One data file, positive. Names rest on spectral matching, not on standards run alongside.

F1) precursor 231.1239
82.065: 3% [C5H8N+]
83.060: 6% [C4H7N2+]
107.060: 12% [C6H7N2+]
118.949: 1%
121.973: 2%
123.972: 2%
125.071: 2% [C6H9N2O+]
126.055: 1%
138.959: 2%
148.088: 10% [C8H10N3+ loss of C4H5NO]
149.071: 3% [C8H9N2O+ loss of C4H6N2]
150.066: 20% [C7H8N3O+ loss of C5H7N]
165.962: 5%
167.962: 5%
186.078: 1%
189.114: 7% [C10H13N4+ loss of C2H2O]
190.098: 4% [C10H12N3O+ loss of C2H3N]
231.124: 100% [precursor]
ID: Ion C12H15N4O+, likely [M+H]+ of C12H14N4O; structure open. Estimated probability 0.95. Retention time: 377 s.
Candidates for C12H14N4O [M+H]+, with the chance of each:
Cc1cc(-n2c(C)nc(C)cc2=O)nc(C)n1 (in silico): 6%
Cc1cc(N2N=C(C3CC3)CC2=O)nc(C)n1: 4%
none of these: 90%

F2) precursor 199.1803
61.991: 5%
74.097: 100% [C4H12N+]
77.061: 5%
98.060: 5% [C5H8NO+]
100.076: 41% [C5H10NO+ loss of C6H13N]
111.092: 7% [C6H11N2+ loss of C5H12O]
117.959: 7%
132.990: 8%
139.087: 27%
158.154: 36% [C9H20NO+ loss of C2H3N]
170.178: 9%
199.180: 50% [precursor]
ID: Ion formula C11H23N2O+; adduct and structure open. Estimated probability 0.98. Retention time: 392 s.

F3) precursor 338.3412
55.055: 22% [C4H7+]
57.070: 65% [C4H9+]
67.055: 20% [C5H7+]
69.070: 73% [C5H9+]
71.086: 44% [C5H11+]
72.081: 6%
81.070: 54% [C6H9+]
83.086: 83% [C6H11+]
85.101: 23% [C6H13+]
86.060: 14% [C4H8NO+]
93.070: 19% [C7H9+]
95.086: 53% [C7H11+]
97.065: 23% [C6H9O+]
97.101: 81% [C7H13+]
100.076: 24% [C5H10NO+]
107.086: 20% [C8H11+]
109.101: 33% [C8H13+]
111.080: 24% [C7H11O+]
111.117: 32% [C8H15+]
114.091: 31% [C6H12NO+]
121.101: 39% [C9H13+]
123.117: 19% [C9H15+]
125.096: 14% [C8H13O+]
125.132: 15% [C9H17+]
128.107: 18% [C7H14NO+]
135.117: 38% [C10H15+]
137.132: 12% [C10H17+]
139.112: 14% [C9H15O+]
142.123: 12% [C8H16NO+]
149.133: 32% [C11H17+]
153.128: 10%
163.148: 17% [C12H19+]
177.164: 12% [C13H21+]
303.304: 35% [C22H39+ loss of H2O + NH3]
321.315: 49% [C22H41O+ loss of NH3]
338.341: 100% [precursor]
ID: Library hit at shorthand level: FA 22:1 amide | C22H43NO | [M+H]+. Retention time: 367 s.

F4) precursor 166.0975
83.060: 5% [C4H7N2+ loss of C4H5NO]
84.044: 13% [C4H6NO+ loss of C4H6N2]
123.091: 3%
124.087: 100% [C6H10N3+ loss of C2H2O]
125.071: 10% [C6H9N2O+ loss of C2H3N]
125.082: 7%
125.090: 3%
126.066: 2%
148.087: 7% [C8H10N3+ loss of H2O]
149.071: 12% [C8H9N2O+ loss of NH3]
166.097: 54% [precursor]
ID: Ion formula C8H12N3O+; adduct and structure open. Estimated probability 1.00. Retention time: 364 s.

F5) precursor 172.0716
70.040: 4%
72.045: 7% [C3H6NO+]
89.071: 15% [C3H9N2O+ loss of C3HNO2]
100.112: 9%
113.034: 3%
130.061: 100% [C4H8N3O2+ loss of C2H2O]
172.073: 4% [precursor]
ID: Ion C6H10N3O3+, likely [M+H]+ of C6H9N3O3; structure open. Estimated probability 0.91. Retention time: 380 s.
Candidates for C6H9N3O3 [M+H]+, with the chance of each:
1-[2-(nitromethylidene)imidazolidin-1-yl]ethanone, CC(=O)N1CCNC1=C[N+](=O)[O-]: 11%
none of these: 89%

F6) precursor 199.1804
57.070: 5% [C4H9+]
60.045: 5% [C2H6NO+]
72.045: 6% [C3H6NO+]
74.025: 4%
74.097: 100% [C4H12N+]
98.060: 8% [C5H8NO+]
99.055: 7% [C4H7N2O+]
100.076: 45% [C5H10NO+ loss of C6H13N]
111.092: 7% [C6H11N2+ loss of C5H12O]
112.075: 5% [C6H10NO+ loss of C5H13N]
139.086: 22%
140.070: 6%
140.107: 6% [C8H14NO+ loss of C3H9N]
141.138: 11% [C8H17N2+ loss of C3H6O]
158.154: 29% [C9H20NO+ loss of C2H3N]
199.181: 44% [precursor]
ID: Ion C11H23N2O+, likely [M+H]+ of C11H22N2O; structure open. Estimated probability 0.82. Retention time: 359 s.
Candidates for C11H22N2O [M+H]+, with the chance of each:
3-cyclohexyl-1,1-diethylurea, CCN(CC)C(=O)NC1CCCCC1: 36%
none of these: 64%

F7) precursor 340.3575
57.070: 2% [C4H9+]
71.049: 1% [C4H7O+]
71.086: 2% [C5H11+]
88.076: 17% [C4H10NO+]
340.358: 100% [precursor]
ID: Ion C22H46NO+, likely [M+H]+ of C22H45NO; structure open. Estimated probability 0.99. Retention time: 375 s.
Candidates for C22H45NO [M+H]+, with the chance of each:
N-octadecylbutanamide, CCCCCCCCCCCCCCCCCCNC(=O)CCC: 47%
2-methyl-N-octadecylpropanamide, CCCCCCCCCCCCCCCCCCNC(=O)C(C)C: 4%
none of these: 49%

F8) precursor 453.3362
69.070: 6% [C5H9+]
88.064: 3%
89.060: 6%
135.081: 6% [C9H11O+]
136.905: 3%
170.155: 12%
181.086: 14% [C10H13O3+]
191.143: 7% [C13H19O+]
203.179: 7% [C15H23+]
219.139: 18% [C14H19O2+]
246.161: 4%
251.164: 100% [C15H23O3+]
310.312: 6%
337.964: 4%
ID: Best ion formula, uncertain: C30H45O3+. Estimated probability 0.88. Retention time: 379 s.

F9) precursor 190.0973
50.074: 1%
66.034: 11% [C4H4N+]
72.090: 2%
76.995: 2%
84.044: 21% [C4H6NO+]
107.060: 52% [C6H7N2+ loss of C4H5NO]
112.861: 2%
118.950: 2%
120.948: 4%
120.965: 4%
121.956: 3%
121.973: 8%
122.964: 13%
123.972: 17%
125.071: 45% [C6H9N2O+ loss of C4H3N]
127.870: 2%
130.025: 3%
138.959: 3%
148.087: 9% [C8H10N3+ loss of C2H2O]
149.071: 3% [C8H9N2O+ loss of C2H3N]
149.082: 3%
150.055: 3%
167.962: 3%
172.087: 2% [C10H10N3+ loss of H2O]
173.083: 2%
190.097: 100% [precursor]
ID: Ion C10H12N3O+, likely [M+H]+ of C10H11N3O; structure open. Estimated probability 0.92. Retention time: 378 s.
Candidates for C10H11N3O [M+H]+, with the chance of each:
Cc1cc(C)n2c(=O)cc(C)nc2n1 (in silico): 20%
none of these: 80%

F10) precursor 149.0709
68.050: 17% [C4H6N+ loss of C4H3NO]
80.050: 5% [C5H6N+ loss of C3H3NO]
84.044: 4% [C4H6NO+ loss of C4H3N]
105.070: 4%
107.060: 5% [C6H7N2+ loss of C2H2O]
108.055: 5%
109.040: 5% [C5H5N2O+ loss of C3H4]
121.076: 3% [C7H9N2+ loss of CO]
149.071: 100% [precursor]
ID: Ion formula C8H9N2O+; adduct and structure open. Estimated probability 1.00. Retention time: 395 s.

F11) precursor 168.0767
59.061: 3%
125.082: 10%
126.055: 3%
126.066: 22% [C5H8N3O+ loss of C2H2O]
127.050: 4%
127.061: 4%
150.066: 100% [C7H8N3O+ loss of H2O]
151.070: 3%
168.077: 76% [precursor]
ID: Ion C7H10N3O2+, likely [M+H]+ of C7H9N3O2; structure open. Estimated probability 0.97. Retention time: 384 s.
Candidates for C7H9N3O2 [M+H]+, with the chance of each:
N-(6-methoxypyrimidin-4-yl)acetamide, COc1cc(NC(C)=O)ncn1: 6%
CC(=O)c1c(N)nc(C)[nH]c1=O (in silico): 4%
N-(2-methyl-6-oxo-1H-pyrimidin-4-yl)acetamide, CC(=O)Nc1cc(=O)[nH]c(C)n1 (in silico): 3%
none of these: 87%

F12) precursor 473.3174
50.925: 2%
57.070: 12% [C4H9+]
72.991: 2%
121.102: 3%
218.930: 3%
248.855: 3%
249.068: 28% [C13H14O3P+]
305.130: 48% [C17H22O3P+]
343.864: 3%
361.193: 100% [C21H30O3P+]
362.196: 11%
417.256: 35% [C25H38O3P+ loss of C4H8]
473.318: 6% [precursor]
ID: Ion C29H46O3P+, likely [M+H]+ of C29H45O3P; structure open. Estimated probability 0.92. Retention time: 365 s.
Candidates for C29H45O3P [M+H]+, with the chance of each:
CC(C)(C)c1ccc(OP(C)(=O)Oc2ccc(C(C)(C)C)cc2C(C)(C)C)c(C(C)(C)C)c1: 25%
bis(2,4-ditert-butylphenyl) methyl phosphite, COP(Oc1ccc(C(C)(C)C)cc1C(C)(C)C)Oc1ccc(C(C)(C)C)cc1C(C)(C)C: 14%
Cc1cc(C(C)(C)C)c(OP(O)Oc2ccc(C(C)(C)C)cc2C(C)(C)C)c(C(C)(C)C)c1: 11%
none of these: 50%

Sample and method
Source given for the study: environmental samples
Acquired on: Q Exactive
Preparation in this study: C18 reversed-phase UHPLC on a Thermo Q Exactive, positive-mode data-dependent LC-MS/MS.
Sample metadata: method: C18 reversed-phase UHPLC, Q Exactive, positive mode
Study: EMP 500 Metabolomics
